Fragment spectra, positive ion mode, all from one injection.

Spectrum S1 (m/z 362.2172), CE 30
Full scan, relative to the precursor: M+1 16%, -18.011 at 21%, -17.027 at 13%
99.0439 999 C5H7O2+
97.0644 831 C6H9O+
113.0589 677 C6H9O2+
105.8597 603
352.8019 575
101.0596 575 C5H9O2+
122.8558 512
What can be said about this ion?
The ion is C17H32NO7+. RT 135 s.
Ranked candidates for C17H28O7 [M+NH4]+: [6-oxo-6-(2-prop-2-enoyloxyethoxy)hexyl] 6-hydroxyhexanoate, C=CC(=O)OCCOC(=O)CCCCCOC(=O)CCCCCO 0.11; C=CC(=O)OCCCOC(C1COC(C)(C)O1)C1COC(C)(C)O1 0.04; something else 0.85

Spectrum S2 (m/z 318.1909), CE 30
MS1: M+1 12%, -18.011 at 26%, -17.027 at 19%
99.0440 999 C5H7O2+
97.0648 568 C6H9O+
157.0860 405 C8H13O3+
101.0595 366 C5H9O2+
123.0804 343 C8H11O+
115.0748 310 C6H11O2+
127.0745 306 C7H11O2+
113.0594 298 C6H9O2+
206.9594 254
60.0805 251
71.0497 225 C4H7O+
Identity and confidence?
Tentative composition C15H28NO6+. RT 135 s.

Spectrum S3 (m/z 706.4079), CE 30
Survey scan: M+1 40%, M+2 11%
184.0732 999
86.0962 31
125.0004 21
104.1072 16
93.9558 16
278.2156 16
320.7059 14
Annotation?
Unassigned. RT 136 s.

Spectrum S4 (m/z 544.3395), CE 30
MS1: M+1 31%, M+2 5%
184.0733 999 C5H15NO4P+
104.1068 430 C5H14NO+
544.3394 115 C28H51NO7P+ precursor
526.3290 52 C28H49NO6P+
86.0962 52 C5H12N+
124.9997 18
185.0766 16
258.1093 13
60.0807 11
What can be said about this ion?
Level 3: LPC 20:4 | C28H50NO7P | [M+H]+. RT 136 s.

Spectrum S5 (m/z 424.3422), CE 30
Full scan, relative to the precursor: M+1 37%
424.3417 999 C25H46NO4+ precursor
85.0282 849 C4H5O2+
60.0808 122 C3H10N+
239.1490 60
69.0699 54 C5H9+
345.0153 53
96.1055 41
133.0877 40
144.1021 36 C7H14NO2+
181.1610 35
Annotation?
The ion is C25H46NO4+. RT 137 s.

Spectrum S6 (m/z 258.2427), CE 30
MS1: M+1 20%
62.0600 999 C2H8NO+
113.0599 179 C6H9O2+
258.2446 131 C15H32NO2+ precursor
241.1462 123
240.2654 112
223.1326 110
144.1265 109
What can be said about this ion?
Fragments are those of a N-acylethanolamine. Mass fits NAE 13:0, C15H31NO2, as [M+H]+. RT 138 s.

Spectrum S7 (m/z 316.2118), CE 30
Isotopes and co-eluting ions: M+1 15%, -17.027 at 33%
316.2126 999 C16H30NO5+ precursor
102.0913 465 C5H12NO+
111.0442 416 C6H7O2+
216.1225 359 C10H18NO4+
111.0809 321 C7H11O+
What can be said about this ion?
The ion is C16H30NO5+. RT 138 s.
Ranked candidates for C16H29NO5 [M+H]+: COC(=O)CCC(=O)OCCN1C(C)(C)CC(O)CC1(C)C 0.18; something else 0.82

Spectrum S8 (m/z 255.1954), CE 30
121.1011 999 C9H13+
111.0440 885 C6H7O2+
237.1868 795
195.1377 769 C12H19O2+
109.1009 736 C8H13+
216.9499 612
161.1359 599
What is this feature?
The ion is C15H27O3+. RT 139 s.
Ranked candidates for C15H26O3 [M+H]+: CC1CC(O)C2C1CC1C(O)CC2(C)OC1(C)C 0.10; COC(=O)C1(C)CC=C(CCCC(C)(C)O)CC1 0.04; something else 0.86

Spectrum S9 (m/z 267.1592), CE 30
123.0805 999 C8H11O+
137.1331 632 C10H17+
169.0863 581 C9H13O3+
227.7580 526
98.9834 467
Annotation?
The ion is C15H23O4+. RT 141 s.

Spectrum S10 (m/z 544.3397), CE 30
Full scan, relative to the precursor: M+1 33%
184.0733 999 C5H15NO4P+
104.1069 642 C5H14NO+
544.3395 157 C28H51NO7P+ precursor
526.3288 77 C28H49NO6P+
86.0963 65 C5H12N+
124.9998 22
258.1096 19
185.0764 17
60.0807 14
105.1101 11
Identity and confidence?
Fragments are those of a lysophosphatidylcholine. Mass fits LPC 20:4, C28H50NO7P, as [M+H]+. RT 142 s.

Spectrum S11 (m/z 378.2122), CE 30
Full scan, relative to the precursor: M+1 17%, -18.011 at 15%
99.0443 999 C5H7O2+
97.0647 810 C6H9O+
111.0805 666 C7H11O+
57.0336 615 C3H5O+
115.0751 577 C6H11O2+
113.0601 543 C6H9O2+
59.0492 516 C3H7O+
123.0804 426 C8H11O+
55.0538 422 C4H7+
141.0919 418
85.0644 382 C5H9O+
101.0596 365 C5H9O2+
203.0944 343 C12H13NO2+•
71.0495 335 C4H7O+
What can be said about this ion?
The ion is C17H32NO8+. RT 143 s.

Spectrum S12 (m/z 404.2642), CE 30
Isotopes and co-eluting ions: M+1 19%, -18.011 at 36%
88.1121 999 C5H14N+
99.0437 467 C5H7O2+
97.0648 430 C6H9O+
135.1154 363
Annotation?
The ion is C20H38NO7+. RT 143 s.

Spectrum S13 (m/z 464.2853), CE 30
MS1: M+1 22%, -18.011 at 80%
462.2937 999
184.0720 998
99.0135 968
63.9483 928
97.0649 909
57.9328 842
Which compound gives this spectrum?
Not annotated. RT 143 s.

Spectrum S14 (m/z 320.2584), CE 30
97.0653 999 C6H9O+
113.0587 879 C6H9O2+
95.8740 565
317.0968 553
Best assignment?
The ion is C20H34NO2+. RT 143 s.
Ranked candidates for C20H30O2 [M+NH4]+: Methyltestosterone, CC12CCC(=O)C=C1CCC1C2CCC2(C)C1CCC2(C)O 0.26; 17beta-Hydroxy-7alpha-methylandrost-4-en-3-one, CC1CC2=CC(=O)CCC2(C)C2CCC3(C)C(O)CCC3C12 0.04; CC1CC2C(CCC3(C)C(O)CCC23)C2(C)CCC(=O)C=C12 0.04; something else 0.66

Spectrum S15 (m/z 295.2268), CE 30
123.1167 999 C9H15+
62.0602 585
109.1014 511 C8H13+
137.1325 496 C10H17+
123.0802 363 C8H11O+
202.8789 345
Annotation?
The ion is C18H31O3+. RT 143 s.

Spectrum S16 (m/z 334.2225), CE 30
97.0648 999 C6H9O+
113.0594 634 C6H9O2+
101.0594 513 C5H9O2+
123.0804 498 C8H11O+
115.0747 457 C6H11O2+
131.0713 417
109.0649 296 C7H9O+
169.0853 276 C9H13O3+
69.0700 260 C5H9+
102.0913 258
55.0539 258 C4H7+
222.0206 232
183.9640 229
57.0334 228 C3H5O+
What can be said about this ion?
The ion is C16H32NO6+. RT 144 s.

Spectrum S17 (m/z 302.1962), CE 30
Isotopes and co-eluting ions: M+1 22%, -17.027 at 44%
99.0442 999 C5H7O2+
123.0622 503
123.0798 484 C8H11O+
55.0134 461
Which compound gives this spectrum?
The ion is C15H28NO5+. Class: Carboxylic acids and derivatives. RT 144 s.

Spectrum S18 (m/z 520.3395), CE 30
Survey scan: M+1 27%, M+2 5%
184.0733 999 C5H15NO4P+
104.1068 662 C5H14NO+
520.3395 198 C26H51NO7P+ precursor
502.3287 83 C26H49NO6P+
86.0963 65 C5H12N+
258.1097 22
337.2747 22
124.9996 19
60.0807 14
185.0764 13
Identity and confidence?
[M+H]+ of LPC 18:2, C26H50NO7P (rule-based lipid annotation). RT 146 s.

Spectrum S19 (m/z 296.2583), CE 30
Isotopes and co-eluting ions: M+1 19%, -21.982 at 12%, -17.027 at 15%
62.0599 999 C2H8NO+
296.2584 157 C18H34NO2+ precursor
109.1017 90 C8H13+
279.2312 80 C18H31O2+
95.0856 72 C7H11+
123.0799 66 C8H11O+
121.1018 62 C9H13+
81.0698 59 C6H9+
210.9004 55
141.1445 51
92.0918 45
What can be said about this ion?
NAE 16:2, C18H33NO2, [M+H]+; N-acylethanolamine by its class-specific fragments. RT 146 s.

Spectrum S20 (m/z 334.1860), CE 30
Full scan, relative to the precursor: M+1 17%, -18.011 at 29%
97.0644 999 C6H9O+
113.0597 755 C6H9O2+
101.0598 517 C5H9O2+
99.0438 410 C5H7O2+
109.0645 354 C7H9O+
111.0807 300 C7H11O+
57.0335 299 C3H5O+
115.0754 250 C6H11O2+
169.0857 250 C9H13O3+
69.1008 225
Annotation?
The ion is C15H28NO7+. RT 146 s.

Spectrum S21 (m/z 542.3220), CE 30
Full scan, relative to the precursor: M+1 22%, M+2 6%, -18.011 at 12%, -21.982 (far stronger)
483.2480 999 C23H41NaO7P+
104.1068 789 C5H14NO+
146.9818 180 C2H5NaO4P+
86.0967 113 C5H12N+
542.3243 100 C26H50NNaO7P+ precursor
184.0738 81
484.2520 80
337.2746 47
133.0865 37
89.0594 35
256.8352 30
537.5835 29
339.7258 26
483.1782 24
Identity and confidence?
C26H50NNaO7P+; most likely C26H50NO7P as [M+Na]+. No structure assigned. Class: Glycerophospholipids. RT 146 s.

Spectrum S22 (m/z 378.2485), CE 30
57.0335 999 C3H5O+
97.0646 974 C6H9O+
99.0438 801 C5H7O2+
85.0650 661 C5H9O+
113.0595 648 C6H9O2+
55.0541 613 C4H7+
221.2744 558
111.0802 515 C7H11O+
71.0490 512 C4H7O+
339.1789 458
101.0592 443 C5H9O2+
77.0366 434
What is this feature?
The ion is C18H36NO7+. RT 146 s.

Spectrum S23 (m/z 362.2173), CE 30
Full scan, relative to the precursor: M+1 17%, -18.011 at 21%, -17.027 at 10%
99.0438 999 C5H7O2+
113.0594 679 C6H9O2+
101.0595 570 C5H9O2+
97.0643 514 C6H9O+
123.0804 416 C8H11O+
69.0698 370 C5H9+
123.1163 337 C9H15+
What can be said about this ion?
The ion is C17H32NO7+. RT 147 s.

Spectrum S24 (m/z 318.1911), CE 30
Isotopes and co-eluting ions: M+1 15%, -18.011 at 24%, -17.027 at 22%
99.0440 999 C5H7O2+
97.0649 976 C6H9O+
115.0752 610 C6H11O2+
157.0859 531 C8H13O3+
113.0597 352 C6H9O2+
123.0805 336 C8H11O+
60.9168 293
99.0806 273 C6H11O+
What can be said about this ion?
Tentative composition C15H28NO6+. RT 147 s.

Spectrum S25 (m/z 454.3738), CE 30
89.0595 999 C4H9O2+
85.1012 993 C6H13+
71.0854 955 C5H11+
133.0862 894 C6H13O3+
88.1122 759
57.0698 672 C4H9+
Best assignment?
The ion is C23H52NO7+. RT 147 s.

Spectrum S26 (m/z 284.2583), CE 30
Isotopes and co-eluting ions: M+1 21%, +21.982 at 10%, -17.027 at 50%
62.0600 999 C2H8NO+
284.2587 263 C17H34NO2+ precursor
121.1011 144 C9H13+
53.0522 135
Which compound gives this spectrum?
The ion is C17H34NO2+. RT 148 s.

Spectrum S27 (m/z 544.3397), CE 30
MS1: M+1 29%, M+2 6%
184.0733 999 C5H15NO4P+
104.1069 670 C5H14NO+
544.3397 189 C28H51NO7P+ precursor
526.3293 82 C28H49NO6P+
86.0963 67 C5H12N+
485.2539 39
88.1120 22
124.9997 22
105.1104 18
258.1094 18
185.0767 18
60.0806 14
What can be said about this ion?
[M+H]+ of LPC 20:4, C28H50NO7P (rule-based lipid annotation). RT 149 s.

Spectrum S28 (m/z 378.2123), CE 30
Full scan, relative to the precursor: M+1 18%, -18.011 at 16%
97.0646 999 C6H9O+
99.0442 689 C5H7O2+
57.0337 517 C3H5O+
113.0595 338 C6H9O2+
123.0798 337 C8H11O+
191.9767 331
111.0801 330 C7H11O+
115.0749 326 C6H11O2+
56.9716 305
101.0598 303 C5H9O2+
55.0542 300 C4H7+
324.1031 249
What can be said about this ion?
The ion is C17H32NO8+. RT 149 s.

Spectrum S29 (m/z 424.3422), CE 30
424.3423 999 C25H46NO4+ precursor
85.0285 983 C4H5O2+
88.1118 355 C5H14N+
60.0809 312 C3H10N+
77.9127 267
Which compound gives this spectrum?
The ion is C25H46NO4+. RT 149 s.

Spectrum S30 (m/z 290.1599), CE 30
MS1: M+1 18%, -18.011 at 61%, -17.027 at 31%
169.0858 999 C9H13O3+
127.0752 298 C7H11O2+
227.1279 288 C12H19O4+
101.0596 216 C5H9O2+
167.1066 198 C10H15O2+
271.2827 181
185.1166 176 C10H17O3+
139.1116 162 C9H15O+
273.1328 113 C13H21O6+
255.1227 104 C13H19O5+
109.0646 94 C7H9O+
60.0443 92
111.0441 88 C6H7O2+
123.0801 83 C8H11O+
Best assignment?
The ion is C13H24NO6+. RT 150 s.

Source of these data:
Organism or sample type: Caenorhabditis elegans
Acquired on: Thermo Orbitrap ID-X Tribrid
Study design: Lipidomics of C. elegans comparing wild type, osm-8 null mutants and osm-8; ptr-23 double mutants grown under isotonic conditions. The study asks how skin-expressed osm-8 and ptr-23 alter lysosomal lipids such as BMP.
Method: positive mode lipidomics, C18
Medium: NGM plates with OP50, 51 mM NaCl
Material: whole worms (day 1 adults)
Time: day 1 adult
Genotype: wild type
Dataset: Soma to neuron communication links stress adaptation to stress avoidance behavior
